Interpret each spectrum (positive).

Scan(spectrum_id="S1", parent_mz=385.3058, charge_state="1+", msms=[(195.0930,12),(217.1968,34),(218.1954,12),(235.2044,18,"C16H27O+"),(236.2076,17),(252.2320,12,"C16H30NO+"),(266.2130,34),(270.2404,9),(303.2795,41,"C20H35N2+ (loss of CH6O4)"),(304.2721,16),(325.2498,13,"C18H33N2O3+ (loss of C3H8O)"),(331.2784,56),(349.2926,13),(350.2678,100,"C21H36NO3+ (loss of H2O + NH3)"),(351.2871,15),(367.2909,17),(368.2785,50,"C21H38NO4+ (loss of NH3)"),(369.2751,12,"C20H37N2O4+ (loss of CH4)")])
Call: The ion is C21H41N2O4+. RT 5.4 min.

Scan(spectrum_id="S2", parent_mz=597.5193, charge_state="1+", msms=[(173.1294,11),(237.2217,28,"C16H29O+"),(305.2981,12),(323.2749,13),(324.2564,17,"C22H32N2+•"),(333.2883,44),(335.2620,13),(341.2779,17,"C19H37N2O3+"),(351.3007,100,"C21H39N2O2+"),(352.2888,49),(369.3116,85,"C21H41N2O3+"),(376.3177,20),(385.3138,11),(387.3231,27,"C21H43N2O4+"),(594.4068,31),(595.3550,16),(595.4073,24),(597.5139,32,"C35H69N2O5+ (precursor)")])
Call: Ion C35H69N2O5+, likely [M+H]+ of C35H68N2O5; structure open. RT 9.6 min.

Scan(spectrum_id="S3", parent_mz=752.5219, charge_state="1+", msms=[(286.2291,8),(287.2397,16),(322.9937,8),(331.6960,9),(368.3496,8),(401.2062,9),(609.4916,8),(611.5020,100,"C40H67O4+"),(612.5094,51,"C36H71NO4P+"),(613.4991,8),(632.5875,9),(634.1485,10),(695.5530,9),(696.5178,9),(711.4521,9),(711.5320,12),(713.5232,8),(732.9412,8)])
Call: Fragments are those of a phosphatidylethanolamine. Mass fits PE 37:5, C42H74NO8P, as [M+H]+. Sum composition; the individual chains are not resolved. RT 12.1 min.

Scan(spectrum_id="S4", parent_mz=647.5330, charge_state="1+", msms=[(237.2213,8,"C16H29O+"),(333.2833,6),(351.2986,24),(352.2830,18),(369.3116,17),(373.2897,5),(374.2662,6,"C21H37NNaO3+"),(377.3120,5,"C21H42N2NaO2+"),(378.2978,4,"C21H41NNaO3+"),(387.3257,4),(391.2912,8,"C21H40N2NaO3+"),(392.2926,4),(397.3476,5),(533.4556,11),(629.5369,4),(630.5151,7),(645.6103,4),(647.5354,100,"C37H72N2NaO5+ (precursor)")])
Call: Ion C37H72N2NaO5+, likely [M+Na]+ of C37H72N2O5; structure open. Likely class: Carboxylic acids and derivatives. This ion alone may not settle the call. RT 12.0 min.

Scan(spectrum_id="S5", parent_mz=396.4199, charge_state="1+", msms=[(241.1519,5),(326.3425,19,"C21H44NO+ (loss of C5H10)"),(327.3491,18),(340.3498,6),(349.1216,5),(378.4082,6,"C26H52N+ (loss of H2O)"),(379.3149,7),(380.3128,4),(394.3416,3),(396.4192,100,"C26H54NO+ (precursor)")])
Call: The ion is C26H54NO+. RT 10.7 min.
Chance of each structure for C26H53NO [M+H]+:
amylamine-C21:0, CCCCCCCCCCCCCCCCCCCCC(=O)NCCCCC 0.10
none of these 0.90

Scan(spectrum_id="S6", parent_mz=453.3433, charge_state="1+", msms=[(182.1523,11),(209.1653,35,"C12H21N2O+"),(210.1485,50,"C12H20NO2+"),(211.1542,5),(226.1922,20),(227.1772,6),(228.1595,5,"C12H22NO3+"),(308.2718,5),(326.2789,24,"C18H36N3O2+"),(327.2841,6),(335.2435,4,"C18H31N4O2+"),(336.2283,23,"C18H30N3O3+"),(337.2321,6),(417.3221,5,"C24H41N4O2+ (loss of 2 H2O)"),(435.3332,40,"C24H43N4O3+ (loss of H2O)"),(436.3360,14),(451.2447,1),(453.3436,100,"C24H45N4O4+ (precursor)")])
Call: The ion is C24H45N4O4+. Likely class: Lactams. RT 3.3 min.

Scan(spectrum_id="S7", parent_mz=403.3163, charge_state="1+", msms=[(174.0759,77,"C7H12NO4+"),(224.2346,21),(235.2040,22),(252.2339,30),(253.2169,20,"C16H29O2+"),(294.2786,18,"C19H36NO+"),(321.2901,20,"C20H37N2O+ (loss of CH6O4)"),(322.2760,32),(339.3016,15,"C20H39N2O2+ (loss of CH2O2 + H2O)"),(349.2845,87,"C21H37N2O2+ (loss of 3 H2O)"),(350.2698,49,"C21H36NO3+ (loss of 2 H2O + NH3)"),(351.2705,21),(367.2968,23,"C21H39N2O3+ (loss of 2 H2O)"),(368.2805,65,"C21H38NO4+ (loss of H2O + NH3)"),(385.3047,35,"C21H41N2O4+ (loss of H2O)"),(386.2885,100,"C21H40NO5+ (loss of NH3)"),(387.2943,28),(403.3119,30,"C21H43N2O5+ (precursor)")])
Call: The ion is C21H43N2O5+. RT 5.6 min.

Scan(spectrum_id="S8", parent_mz=384.3257, charge_state="1+", msms=[(187.1559,1),(201.1634,2,"C15H21+"),(204.1658,1),(213.1689,1),(217.1873,1),(223.2433,1),(229.2051,1),(255.2067,1),(257.2281,1),(258.2318,1),(259.2399,1),(267.2118,2),(285.2234,1),(302.2468,11,"C20H32NO+ (loss of C6H10)"),(303.2497,1),(303.2955,1),(324.3236,1),(384.3251,100,"C26H42NO+ (precursor)")])
Call: The ion is C26H42NO+. RT 8.8 min.

Scan(spectrum_id="S9", parent_mz=510.4869, charge_state="1+", msms=[(229.1553,1),(254.2473,100,"C16H32NO+"),(255.2504,13),(272.2570,9,"C16H34NO2+"),(273.2664,1),(282.2785,26,"C18H36NO+"),(283.2816,5),(300.2872,4),(508.4846,2)])
Call: Ion C32H64NO3+, likely [M+H]+ of C32H63NO3; structure open. RT 11.2 min.
Chance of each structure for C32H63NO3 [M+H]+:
2-(hexadecanoylamino)ethyl tetradecanoate, CCCCCCCCCCCCCCCC(=O)NCCOC(=O)CCCCCCCCCCCCC 0.19
CCCCCCCCCCCCCCCC(=O)OCCNC(=O)CCCCCCCCCCCCC (in silico) 0.08
N-(2-hydroxyethyl)-N-tetradecanoylhexadecanamide, CCCCCCCCCCCCCCCC(=O)N(CCO)C(=O)CCCCCCCCCCCCC 0.04
none of these 0.69

Scan(spectrum_id="S10", parent_mz=597.5190, charge_state="1+", msms=[(237.2247,19),(305.2592,11,"C19H33N2O+"),(305.2895,9),(323.2646,11),(324.2480,11),(333.2884,28),(334.2936,9),(341.2835,9),(342.2777,10),(343.2956,28,"C19H39N2O3+"),(351.2996,100,"C21H39N2O2+"),(352.2873,71),(353.2916,18),(369.3120,75,"C21H41N2O3+"),(370.3169,15),(387.3228,27,"C21H43N2O4+"),(579.5197,11),(597.5136,15,"C35H69N2O5+ (precursor)")])
Call: Ion C35H69N2O5+, likely [M+H]+ of C35H68N2O5; structure open. Likely class: Carboxylic acids and derivatives. RT 10.2 min.

Scan(spectrum_id="S11", parent_mz=413.3370, charge_state="1+", msms=[(245.2269,13),(262.2517,5,"C18H32N+"),(263.2368,12,"C18H31O+"),(280.2646,6),(331.3106,20,"C22H39N2+ (loss of CH6O4)"),(332.2964,15),(335.3041,9,"C21H39N2O+ (loss of C2H6O3)"),(336.2959,3),(359.3046,41,"C23H39N2O+ (loss of 3 H2O)"),(360.3089,12),(377.3153,22,"C23H41N2O2+ (loss of 2 H2O)"),(378.2993,100,"C23H40NO3+ (loss of H2O + NH3)"),(379.3035,19),(380.3063,3),(395.3282,15,"C23H43N2O3+ (loss of H2O)"),(396.3104,60,"C23H42NO4+ (loss of NH3)"),(397.3144,15),(413.3377,7,"C23H45N2O4+ (precursor)")])
Call: The ion is C23H45N2O4+. Likely class: Carboxylic acids and derivatives. RT 6.0 min.

Scan(spectrum_id="S12", parent_mz=496.3739, charge_state="1+", msms=[(181.1612,12),(198.1830,12),(225.1950,11,"C13H25N2O+"),(253.1930,8),(266.2467,100,"C17H32NO+"),(267.2506,19),(271.2021,30,"C14H27N2O3+"),(272.2005,6,"C18H26NO+"),(284.2573,34,"C17H34NO2+"),(294.2420,12,"C18H32NO2+"),(295.2075,7),(310.3454,6,"C21H44N+"),(312.2565,11),(355.2954,44,"C20H39N2O3+"),(356.2873,6),(468.3781,18,"C26H50N3O4+ (loss of CO)"),(469.3689,6),(493.2713,15)])
Call: Ion C27H50N3O5+, likely [M+H]+ of C27H49N3O5; structure open. RT 7.1 min.

Scan(spectrum_id="S13", parent_mz=445.2423, charge_state="1+", msms=[(173.0798,71,"C8H13O4+"),(174.0820,10),(175.0745,6,"C11H11O2+"),(193.1385,5),(199.1007,6),(211.1342,9),(217.1072,100,"C10H17O5+"),(218.1120,12),(219.1103,9),(221.0805,5,"C12H13O4+"),(229.1463,5),(255.1587,77,"C14H23O4+"),(256.1632,10),(273.1662,5),(291.0811,4),(345.1532,49,"C16H25O8+"),(401.2141,8),(445.2449,25,"C22H37O9+ (precursor)")])
Call: The ion is C22H37O9+. This ion alone may not settle the call. RT 5.8 min.

Scan(spectrum_id="S14", parent_mz=538.5192, charge_state="1+", msms=[(282.2792,100,"C18H36NO+"),(283.2819,19),(284.2832,2),(300.2900,12,"C18H38NO2+"),(301.2932,2)])
Call: Ion C34H68NO3+, likely [M+H]+ of C34H67NO3; structure open. Likely class: Fatty Acyls. RT 11.9 min.
Chance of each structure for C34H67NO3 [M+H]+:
2-(hexadecanoylamino)ethyl hexadecanoate, CCCCCCCCCCCCCCCC(=O)NCCOC(=O)CCCCCCCCCCCCCCC 0.25
N-hexadecanoyl-N-(2-hydroxyethyl)hexadecanamide, CCCCCCCCCCCCCCCC(=O)N(CCO)C(=O)CCCCCCCCCCCCCCC 0.06
none of these 0.69

Scan(spectrum_id="S15", parent_mz=708.4152, charge_state="1+", msms=[(349.1798,1),(409.1600,2,"C28H22FO2+"),(438.2679,2),(478.2486,1),(496.2658,2,"C33H35FNO2+"),(549.3264,3,"C37H42FN2O+"),(555.2293,1),(577.3262,2,"C43H42F+"),(595.3301,16),(596.3401,3),(620.3276,2,"C39H43FN3O3+ (loss of C5H12O)"),(650.3460,3),(651.3495,1),(680.3527,3),(681.3564,1),(690.4044,4,"C44H53FN3O3+ (loss of H2O)"),(706.3906,3),(708.4152,100,"C44H55FN3O4+ (precursor)")])
Call: Best formula C44H54FN3O4 as [M+H]+; not identified further. RT 5.9 min.

Scan(spectrum_id="S16", parent_mz=489.2487, charge_state="1+", msms=[(217.1346,10),(245.1288,100,"C14H17N2O2+"),(246.1321,13),(247.1316,2)])
Call: The ion is C28H33N4O4+. Likely class: Carboxylic acids and derivatives. RT 3.2 min.

Scan(spectrum_id="S17", parent_mz=296.2946, charge_state="1+", msms=[(209.0916,2),(213.1027,4),(214.2169,100,"C13H28NO+ (loss of C6H10)"),(215.2189,14),(216.7863,2),(217.1565,4),(223.1141,2),(233.2221,2),(236.1153,2),(236.2351,2),(237.1331,4),(238.0995,2),(242.2905,3),(253.1914,2),(254.2801,1),(265.1143,2),(282.3148,14),(285.2585,2)])
Call: The ion is C19H38NO+. RT 8.2 min.

Scan(spectrum_id="S18", parent_mz=434.2924, charge_state="1+", msms=[(178.0517,5),(179.0374,100,"C6H11O4S+"),(180.0387,12),(181.0335,4),(196.0643,31,"C6H14NO4S+"),(237.2210,3),(239.2372,7,"C16H31O+"),(252.2675,7,"C17H34N+"),(256.2620,21),(280.2617,25),(313.2730,21,"C19H37O3+"),(314.2721,6),(324.2524,5,"C19H34NO3+"),(326.2680,100,"C19H36NO3+"),(327.2700,19),(330.2442,6,"C18H36NO2S+"),(358.2388,18),(359.2417,7)])
Call: Ion C22H44NO5S+, likely [M+H]+ of C22H43NO5S; structure open. Likely class: Carboxylic acids and derivatives. RT 7.1 min.

Scan(spectrum_id="S19", parent_mz=457.2791, charge_state="1+", msms=[(175.0746,5,"C11H11O2+"),(175.1134,5),(193.0847,3),(193.1216,13,"C12H17O2+"),(194.1262,1),(203.0708,2),(211.1330,100,"C12H19O3+"),(212.1358,14),(213.1369,1),(221.0804,10,"C12H13O4+"),(229.1430,29,"C12H21O4+"),(230.1462,4),(239.0926,2),(293.1767,3),(321.1675,3),(339.1806,5,"C18H27O6+"),(421.2595,3),(439.2683,2)])
Call: The ion is C24H41O8+. RT 6.8 min.

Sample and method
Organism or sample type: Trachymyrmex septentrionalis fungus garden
Acquired on: maXis
This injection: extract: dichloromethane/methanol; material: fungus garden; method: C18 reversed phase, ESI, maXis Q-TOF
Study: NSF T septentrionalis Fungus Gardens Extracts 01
